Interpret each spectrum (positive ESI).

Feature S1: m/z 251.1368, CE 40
- s (>40%): 84.045 [C4H6NO+ loss of C7H14NNaO2]; 122.027; 130.050 [C5H8NO3+ loss of C6H12NNa]; 251.137 [C11H20N2NaO3+ precursor]
- m (10-40%): 76.022; 142.032; 188.038; 234.043
- w (<10%): 58.996; 86.990; 102.055; 105.001; 136.062; 208.884
Interpretation: Composition C11H20N2NaO3+; not identified further. Another ion of the same compound would help confirm this. (p = 0.97). RT 2.0 min.

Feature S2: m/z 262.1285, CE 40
- s (>40%): 118.086 [C5H12NO2+ loss of C6H8O4]
- m (10-40%): 146.092
- w (<10%): 216.123 [C10H18NO4+ loss of CH2O2]; 244.118; 262.129 [C11H20NO6+ precursor]
Interpretation: Composition C11H20NO6+; not identified further. (p = 0.99). RT 1.9 min.
Possible structures for C11H21NO7 [M+H-H2O]+ (probability): CC(C)C(NCC(=O)C(O)C(O)C(O)CO)C(=O)O, p=0.07 | Fructosyl valine, CC(C)C(NC1(CO)OC(CO)C(O)C1O)C(=O)O, p=0.06 | N-(1-Deoxy-1-fructosyl)valine, CC(C)C(NCC1(O)OC(CO)C(O)C1O)C(=O)O, p=0.05 | not listed, p=0.82

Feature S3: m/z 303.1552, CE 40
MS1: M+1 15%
- s (>40%): 303.155 [C13H23N2O6+ precursor]
- m (10-40%): 71.050 [C4H7O+]; 98.060 [C5H8NO+]; 99.045 [C5H7O2+]; 116.071 [C5H10NO2+ loss of C8H13NO4]; 235.108 [C12H15N2O3+ loss of CH8O3]
- w (<10%): 176.071 [C10H10NO2+ loss of C3H13NO4]; 188.092 [C8H14NO4+ loss of C5H9NO2]; 190.087 [C11H12NO2+ loss of C2H11NO4]; 216.911; 216.937; 218.081 [C12H12NO3+ loss of CH11NO3]; 238.107 [C12H16NO4+ loss of CH7NO2]; 250.108 [C13H16NO4+ loss of 2 H2O + NH3]
Interpretation: Composition C13H23N2O6+; not identified further. (p = 0.99). RT 1.9 min.

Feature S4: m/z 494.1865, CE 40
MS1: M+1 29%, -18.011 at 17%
- s (>40%): 108.081 [C7H10N+]; 152.071 [C8H10NO2+]; 170.081 [C8H12NO3+]; 332.134 [C14H22NO8+ loss of C6H10O5]; 494.187 [C20H32NO13+ precursor]
- m (10-40%): 85.029 [C4H5O2+]; 124.076 [C7H10NO+]; 134.060 [C8H8NO+]; 136.076 [C8H10NO+]; 314.123 [C14H20NO7+ loss of C6H12O6]
- w (<10%): 69.034 [C4H5O+]; 106.065 [C7H8N+]; 217.233; 476.177 [C20H30NO12+ loss of H2O]
Interpretation: Composition C20H32NO13+; not identified further. (p = 1.00). RT 1.4 min.

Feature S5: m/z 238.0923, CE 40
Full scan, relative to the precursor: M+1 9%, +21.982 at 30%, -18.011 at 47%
- s (>40%): 160.061 [C6H10NO4+ loss of C2H6O3]; 214.024; 220.081 [C8H14NO6+ loss of H2O]
- m (10-40%): 72.045 [C3H6NO+ loss of C5H10O6]; 73.029 [C3H5O2+ loss of C5H11NO5]; 87.044 [C4H7O2+ loss of C4H9NO5]; 90.055 [C3H8NO2+ loss of C5H8O5]; 142.050 [C6H8NO3+ loss of C2H8O4]; 156.066 [C7H10NO3+ loss of CH6O4]; 202.071 [C8H12NO5+ loss of 2 H2O]; 214.050; 238.093 [C8H16NO7+ precursor]
- w (<10%): 196.082 [C6H14NO6+ loss of C2H2O]; 210.956
Interpretation: Ion C8H16NO7+, likely [M+H]+ of C8H15NO7; structure open. (p = 0.92). RT 1.8 min.
Possible structures for C8H15NO7 [M+H]+ (probability): 2-(2,3,4,5,6-pentahydroxyhexylideneamino)acetic acid, O=C(O)CN=CC(O)C(O)C(O)C(O)CO, p=0.07 | CC(NC(=O)C(O)C(O)C(O)CO)C(=O)O (in silico), p=0.06 | O=CC(NCC(=O)O)C(O)C(O)C(O)CO, p=0.06 | not listed, p=0.81

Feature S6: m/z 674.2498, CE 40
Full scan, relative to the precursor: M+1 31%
- s (>40%): 139.039 [C7H7O3+]; 171.065 [C8H11O4+]
- m (10-40%): 85.029 [C4H5O2+]; 97.029 [C5H5O2+]; 111.044 [C6H7O2+]; 127.039 [C6H7O3+]; 145.049 [C6H9O4+]; 163.060 [C6H11O5+]; 300.948; 300.985
- w (<10%): 55.973; 297.096; 323.783; 564.767
Interpretation: Ion C26H44NO19+, likely [M+NH4]+ of C26H40O19; structure open. (p = 0.98). RT 1.5 min.

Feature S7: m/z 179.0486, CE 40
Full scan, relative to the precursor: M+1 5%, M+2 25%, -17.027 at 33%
- s (>40%): 76.022 [C2H6NS+ loss of C3H5NO3]
- m (10-40%): 58.996 [C2H3S+ loss of C3H8N2O3]; 116.016 [C4H6NOS+ loss of CH5NO2]; 144.011 [C5H6NO2S+ loss of H2O + NH3]; 162.022 [C5H8NO3S+ loss of NH3]
- w (<10%): 86.990 [C3H3OS+ loss of C2H8N2O2]; 90.948; 118.943; 132.979; 179.048 [C5H11N2O3S+ precursor]
Interpretation: Tentative: Cys-gly (C5H10N2O3S, [M+H]+), N(CC(=O)O)=C(O)C(N)CS, or a close isomer. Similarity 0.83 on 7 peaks. RT 2.0 min.

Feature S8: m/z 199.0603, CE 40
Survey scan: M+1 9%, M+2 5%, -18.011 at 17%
- s (>40%): 140.047 [C7H8O3+•]
- m (10-40%): 95.050 [C6H7O+ loss of C3H4O4]; 123.044 [C7H7O2+ loss of C2H4O3]; 155.070 [C8H11O3+ loss of CO2]
- w (<10%): 74.097; 125.023 [C6H5O3+ loss of C3H6O2]; 159.013; 167.034 [C8H7O4+ loss of CH4O]; 181.050 [C9H9O4+ loss of H2O]; 199.060 [C9H11O5+ precursor]
Interpretation: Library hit: Syringic acid; C9H10O5; [M+H]+; COc1cc(C(=O)O)cc(OC)c1O. RT 1.8 min.

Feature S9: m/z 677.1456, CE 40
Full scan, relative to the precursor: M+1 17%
- s (>40%): 261.027; 300.967; 423.080
- m (10-40%): 98.976; 110.975; 170.997 [C3H9O4P2+]; 182.996 [C6H4N2O3P+]; 189.006 [C5H6N2O4P+]; 201.007 [C6H6N2O4P+]; 214.192 [C11H24N3O+]; 219.017 [C6H8N2O5P+]; 226.228 [C13H28N3+]; 321.049; 381.070
Interpretation: Level 4: C21H34N4O17P2 | [M+H]+. RT 1.6 min.

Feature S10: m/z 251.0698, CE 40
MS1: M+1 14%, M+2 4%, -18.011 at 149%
- s (>40%): 84.045 [C4H6NO+ loss of C4H9NO4S]; 122.027 [C3H8NO2S+ loss of C5H7NO3]; 130.050 [C5H8NO3+ (*C(=O)CCC(N)C(=O)O)]; 251.070 [C8H15N2O5S+ precursor]
- m (10-40%): 76.022 [C2H6NS+ loss of C6H9NO5]; 142.032 [C6H8NOS+ loss of C2H7NO4]; 188.038 [C7H10NO3S+ loss of CH5NO2]; 234.043 [C8H12NO5S+ loss of NH3]
- w (<10%): 58.996; 86.990 [C3H3OS+ loss of C5H12N2O4]; 105.001 [C3H5O2S+ loss of C5H10N2O3]; 136.062; 208.884; 219.755
Interpretation: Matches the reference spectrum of gamma-Glutamylcysteine. Formula C8H14N2O5S, ion [M+H]+, structure NC(CCC(=O)NC(CS)C(=O)O)C(=O)O. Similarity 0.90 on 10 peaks. RT 2.0 min.

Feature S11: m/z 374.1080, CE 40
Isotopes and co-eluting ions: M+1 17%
- s (>40%): 124.040 [C6H6NO2+]; 198.076 [C9H12NO4+ loss of C6H8O6]
- m (10-40%): 106.029 [C6H4NO+]; 141.018 [C6H5O4+]; 180.066 [C9H10NO3+ loss of C6H10O7]; 374.108 [C15H20NO10+ precursor]
- w (<10%): 71.013; 73.029 [C3H5O2+]; 85.029 [C4H5O2+]; 95.013; 113.024 [C5H5O3+]; 199.080
Interpretation: Composition C15H20NO10+; not identified further. (p = 1.00). RT 1.5 min.

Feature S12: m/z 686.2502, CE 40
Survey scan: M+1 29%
- s (>40%): 136.076; 165.055 [C9H9O3+]; 182.081 [C9H12NO3+]
- m (10-40%): 85.029 [C4H5O2+]; 119.049 [C8H7O+]; 123.044 [C7H7O2+]; 127.039 [C6H7O3+]; 145.049 [C6H9O4+]; 147.044 [C9H7O2+]; 163.060 [C6H11O5+]; 272.065; 300.952 [C2H5O17+]; 353.092 [C9H21O14+]
- w (<10%): 97.029 [C5H5O2+]
Interpretation: Precursor ion composition C27H44NO19+; no structure assigned. RT 1.5 min.

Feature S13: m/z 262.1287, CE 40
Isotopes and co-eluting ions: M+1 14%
- s (>40%): 118.086 [C5H12NO2+ loss of C6H8O4]
- m (10-40%): 146.092; 262.127 [C11H20NO6+ precursor]
- w (<10%): 72.081 [C4H10N+ loss of C7H10O6]; 84.081 [C5H10N+ loss of C6H10O6]; 87.045; 216.123 [C10H18NO4+ loss of CH2O2]; 244.118 [C11H18NO5+ loss of H2O]
Interpretation: Composition C11H20NO6+; not identified further. (p = 0.99). RT 1.5 min.
Possible structures for C11H21NO7 [M+H-H2O]+ (probability): CC(C)C(NCC(=O)C(O)C(O)C(O)CO)C(=O)O, p=0.07 | Fructosyl valine, CC(C)C(NC1(CO)OC(CO)C(O)C1O)C(=O)O, p=0.06 | N-(1-Deoxy-1-fructosyl)valine, CC(C)C(NCC1(O)OC(CO)C(O)C1O)C(=O)O, p=0.05 | not listed, p=0.82

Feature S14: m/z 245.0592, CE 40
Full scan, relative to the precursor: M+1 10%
- s (>40%): 142.032 [C6H8NOS+ loss of C3H5NO3]
- m (10-40%): 80.050 [C5H6N+ loss of C4H7NO4S]; 113.035 [C4H5N2O2+ loss of C5H8O2S]; 114.037 [C5H8NS+ loss of C4H5NO4]; 170.027 [C7H8NO2S+ loss of C2H5NO2]; 245.059 [C9H13N2O4S+ precursor]
- w (<10%): 55.935; 84.045 [C4H6NO+ loss of C5H7NO3S]; 116.017 [C4H6NOS+ loss of C5H7NO3]; 116.070; 183.912; 199.054 [C8H11N2O2S+ loss of CH2O2]; 227.049
Interpretation: Ion formula probably C9H13N2O4S+. May be an in-source fragment. (p = 0.81). RT 2.0 min.

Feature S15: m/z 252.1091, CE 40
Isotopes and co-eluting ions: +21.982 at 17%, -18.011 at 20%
- s (>40%): 136.062 [C5H6N5+ loss of C5H8O3]
- w (<10%): 84.045; 99.044 [C5H7O2+ loss of C5H7N5O]; 117.055 [C5H9O3+ loss of C5H5N5]; 162.077; 188.056; 252.109 [C10H14N5O3+ precursor]
Interpretation: C10H13N5O3, [M+H]+: Deoxyadenosine or an isomer (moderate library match). Nc1ncnc2c1ncn2C1CC(O)C(CO)O1 The spectrum does not separate it from cordycepin (Nc1ncnc2c1ncn2C1OC(CO)CC1O). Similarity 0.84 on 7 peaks. RT 1.4 min.

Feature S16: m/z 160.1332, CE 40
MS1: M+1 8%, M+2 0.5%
- s (>40%): 160.133 [C8H18NO2+ precursor]
- m (10-40%): 60.082 [C3H10N+ loss of C5H8O2]
- w (<10%): 55.055 [C4H7+ loss of C4H11NO2]; 57.034; 58.066 [C3H8N+ loss of C5H10O2]; 59.050 [C3H7O+ loss of C5H11NO]; 59.074
Interpretation: Composition C8H18NO2+; not identified further. (p = 1.00). RT 1.4 min.

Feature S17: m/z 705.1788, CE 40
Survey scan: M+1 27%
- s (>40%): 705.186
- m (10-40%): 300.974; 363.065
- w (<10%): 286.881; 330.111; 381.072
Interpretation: Unknown. RT 1.6 min.

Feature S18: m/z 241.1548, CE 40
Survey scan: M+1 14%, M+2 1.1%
- s (>40%): 241.154 [C12H21N2O3+ precursor]
- w (<10%): 58.066 [C3H8N+ loss of C9H13NO3]; 70.066 [C4H8N+ loss of C8H13NO3]; 84.081 [C5H10N+ loss of C7H11NO3]; 98.097 [C6H12N+ loss of C6H9NO3]; 128.107 [C7H14NO+ loss of C5H7NO2]; 144.102 [C7H14NO2+ loss of C5H7NO]; 168.102 [C9H14NO2+ loss of C3H7NO]; 183.912; 196.097 [C10H14NO3+ loss of C2H7N]; 201.923; 227.939
Interpretation: Composition C12H21N2O3+; not identified further. Class: Carboxylic acids and derivatives. (p = 1.00). RT 2.0 min.
Possible structures (probability): N,N-dimethyl-prolyl-proline, C[N+]1(C)CCCC1C(=O)N1CCCC1C(=O)O as [M]+, p=0.30 | CN(C)CCC=CC(=O)N1CCCC1C(=O)O as [M+H]+ (in silico), p=0.03 | not listed, p=0.67

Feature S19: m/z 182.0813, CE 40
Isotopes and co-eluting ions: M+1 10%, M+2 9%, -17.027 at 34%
- s (>40%): 123.044 [C7H7O2+ loss of C2H5NO]; 136.076 [C8H10NO+ loss of CH2O2]; 165.055 [C9H9O3+ loss of NH3]
- m (10-40%): 91.055 [C7H7+ loss of C2H5NO3]; 119.049 [C8H7O+ loss of CH5NO2]; 147.044 [C9H7O2+ loss of H2O + NH3]
- w (<10%): 95.050 [C6H7O+ loss of C3H5NO2]; 105.935; 149.961; 182.081 [C9H12NO3+ precursor]
Interpretation: [M+H]+ of Tyrosine (C9H11NO3); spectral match. NC(Cc1ccc(O)cc1)C(=O)O. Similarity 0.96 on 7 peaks. RT 1.6 min.

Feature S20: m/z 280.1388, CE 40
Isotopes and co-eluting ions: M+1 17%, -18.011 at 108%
- s (>40%): 85.029 [C4H5O2+ loss of C7H17NO5]; 262.128 [C11H20NO6+ loss of H2O]
- m (10-40%): 69.034 [C4H5O+]; 72.081 [C4H10N+]; 97.029 [C5H5O2+ loss of C6H17NO5]; 118.087 [C5H12NO2+ loss of C6H10O5]; 127.039 [C6H7O3+ loss of C5H15NO4]; 145.049 [C6H9O4+ loss of C5H13NO3]; 191.039; 200.045; 216.124 [C10H18NO4+ loss of CH2O2 + H2O]; 244.118 [C11H18NO5+ loss of 2 H2O]; 262.092; 277.001
Interpretation: Ion C11H22NO7+, likely [M+H]+ of C11H21NO7; structure open. (p = 0.73). RT 1.5 min.

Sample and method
Organism or sample type: Triticum aestivum
Acquired on: Thermo Q Exactive HF-X Orbitrap
Extract: 80% methanol
Strain: Zhengmai 7698
Method: positive polarity, C18
Material: grain
Sample: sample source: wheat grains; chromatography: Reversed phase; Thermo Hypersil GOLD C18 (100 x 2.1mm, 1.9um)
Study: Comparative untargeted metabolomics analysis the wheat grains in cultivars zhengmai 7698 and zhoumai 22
